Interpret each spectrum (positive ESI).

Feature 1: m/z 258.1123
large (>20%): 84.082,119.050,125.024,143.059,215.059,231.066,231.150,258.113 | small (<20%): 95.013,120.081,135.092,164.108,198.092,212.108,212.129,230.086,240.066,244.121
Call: Composition C15H16NO3+; not identified further. Confidence 0.97. Eluted at 10.2 min.
Structure candidates for C15H15NO3 [M+H]+, most likely first: tolmetin, Cc1ccc(C(=O)c2ccc(CC(=O)O)n2C)cc1, p=11%; other, p=89%
Annotated peaks: 258.113: precursor; 215.059: C12H9NO3+•; 212.108: C14H14NO+ loss of CH2O2; 198.092: C13H12NO+ loss of C2H4O2; 125.024: C6H5O3+; 120.081: C8H10N+; 119.050: C8H7O+; 95.013: C5H3O2+; 84.082: C5H10N+

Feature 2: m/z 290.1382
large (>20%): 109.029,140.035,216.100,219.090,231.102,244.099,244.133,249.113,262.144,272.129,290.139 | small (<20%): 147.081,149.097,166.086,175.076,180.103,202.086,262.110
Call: Composition C16H20NO4+; not identified further. Confidence 1.00. Eluted at 10.2 min.
Annotated peaks: 290.139: precursor; 272.129: C16H18NO3+ loss of H2O; 262.144: C15H20NO3+ loss of CO; 249.113: C14H17O4+ loss of C2H3N; 231.102: C14H15O3+ loss of C2H5NO; 219.090: C12H13NO3+•; 180.103: C10H14NO2+; 175.076: C11H11O2+; 166.086: C9H12NO2+; 149.097: C10H13O+; 147.081: C10H11O+; 140.035: C6H6NO3+; 109.029: C6H5O2+

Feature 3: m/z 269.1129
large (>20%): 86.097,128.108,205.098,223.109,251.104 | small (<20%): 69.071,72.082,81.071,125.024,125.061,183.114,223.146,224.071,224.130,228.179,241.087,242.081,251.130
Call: Composition C12H17N2O5+; not identified further. Confidence 0.99. Eluted at 10.1 min.
Annotated peaks: 251.104: C12H15N2O4+ loss of H2O; 223.109: C11H15N2O3+ loss of CH2O2; 205.098: C11H13N2O2+ loss of CH2O2 + H2O; 183.114: C9H15N2O2+ loss of C3H2O3; 128.108: C7H14NO+; 125.061: C7H9O2+; 125.024: C6H5O3+; 86.097: C5H12N+; 81.071: C6H9+; 72.082: C4H10N+; 69.071: C5H9+

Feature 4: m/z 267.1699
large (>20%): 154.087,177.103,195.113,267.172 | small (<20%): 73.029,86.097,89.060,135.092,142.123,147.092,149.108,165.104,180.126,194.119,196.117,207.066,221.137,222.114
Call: Tentative composition C14H23N2O3+. Confidence 0.80. Eluted at 10.2 min.
Annotated peaks: 267.172: precursor; 222.114: C12H16NO3+ loss of C2H7N; 195.113: C10H15N2O2+ loss of C4H8O; 194.119: C11H16NO2+ loss of C3H7NO; 177.103: C10H13N2O+ loss of C4H10O2; 165.104: C9H13N2O+; 154.087: C8H12NO2+; 149.108: C9H13N2+; 147.092: C9H11N2+; 142.123: C8H16NO+; 135.092: C8H11N2+; 86.097: C5H12N+; 73.029: C3H5O2+

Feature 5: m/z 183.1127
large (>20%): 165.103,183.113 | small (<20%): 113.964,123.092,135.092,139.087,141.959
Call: Composition C9H15N2O2+; not identified further. Confidence 0.99. Eluted at 10.3 min.
Annotated peaks: 183.113: precursor; 165.103: C9H13N2O+ loss of H2O; 139.087: C7H11N2O+ loss of C2H4O; 135.092: C8H11N2+ loss of CH4O2; 123.092: C7H11N2+ loss of C2H4O2

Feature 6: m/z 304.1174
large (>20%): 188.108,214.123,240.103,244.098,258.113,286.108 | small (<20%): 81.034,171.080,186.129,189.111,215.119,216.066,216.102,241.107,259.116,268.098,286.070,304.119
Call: Ion C16H18NO5+, likely [M+H]+ of C16H17NO5; structure open. Confidence 0.75. Eluted at 10.2 min.
Annotated peaks: 304.119: precursor; 286.108: C16H16NO4+ loss of H2O; 268.098: C16H14NO3+ loss of 2 H2O; 258.113: C15H16NO3+ loss of CH2O2; 244.098: C14H14NO3+ loss of C2H4O2; 240.103: C15H14NO2+ loss of CH2O2 + H2O; 216.102: C13H14NO2+ loss of C3H4O3; 214.123: C14H16NO+ loss of C2H2O4; 188.108: C12H14NO+; 186.129: C13H16N+

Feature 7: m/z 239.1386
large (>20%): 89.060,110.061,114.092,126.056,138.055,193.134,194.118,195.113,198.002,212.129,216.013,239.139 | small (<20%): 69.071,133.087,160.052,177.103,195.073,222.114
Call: Composition C12H19N2O3+; not identified further. Confidence 0.99. Eluted at 10.2 min.
Annotated peaks: 239.139: precursor; 222.114: C12H16NO3+ loss of NH3; 212.129: C11H18NO3+ loss of HCN; 195.113: C10H15N2O2+ loss of C2H4O; 194.118: C11H16NO2+ loss of CH3NO; 193.134: C11H17N2O+ loss of CH2O2; 177.103: C10H13N2O+ loss of C2H6O2; 160.052: C10H8O2+•; 138.055: C7H8NO2+; 126.056: C6H8NO2+; 114.092: C6H12NO+; 110.061: C6H8NO+; 69.071: C5H9+

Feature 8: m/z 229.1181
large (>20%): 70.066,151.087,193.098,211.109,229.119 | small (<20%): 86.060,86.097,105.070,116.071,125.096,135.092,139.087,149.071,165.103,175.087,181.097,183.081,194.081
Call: Ion C10H17N2O4+, likely [M+H]+ of C10H16N2O4; structure open. Confidence 0.96. Eluted at 10.2 min.
Annotated peaks: 229.119: precursor; 211.109: C10H15N2O3+ loss of H2O; 193.098: C10H13N2O2+ loss of 2 H2O; 181.097: C9H13N2O2+ loss of CH4O2; 175.087: C10H11N2O+ loss of 3 H2O; 165.103: C9H13N2O+ loss of CH2O2 + H2O; 151.087: C8H11N2O+ loss of C2H6O3; 149.071: C8H9N2O+ loss of C2H8O3; 139.087: C7H11N2O+ loss of C3H6O3; 135.092: C8H11N2+ loss of C2H6O4; 125.096: C8H13O+; 116.071: C5H10NO2+; 105.070: C8H9+; 86.097: C5H12N+; 86.060: C4H8NO+; 70.066: C4H8N+

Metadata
Source given for the study: cereal vinegar sediment (food)
Mass spectrometer: Q Exactive HF-X
Study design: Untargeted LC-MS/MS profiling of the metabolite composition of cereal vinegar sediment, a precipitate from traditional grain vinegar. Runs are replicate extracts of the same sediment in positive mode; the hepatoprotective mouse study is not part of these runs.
Extract: 80% methanol
Material: cereal vinegar sediment
Method: positive mode, HSS T3, Q Exactive HF-X
Study: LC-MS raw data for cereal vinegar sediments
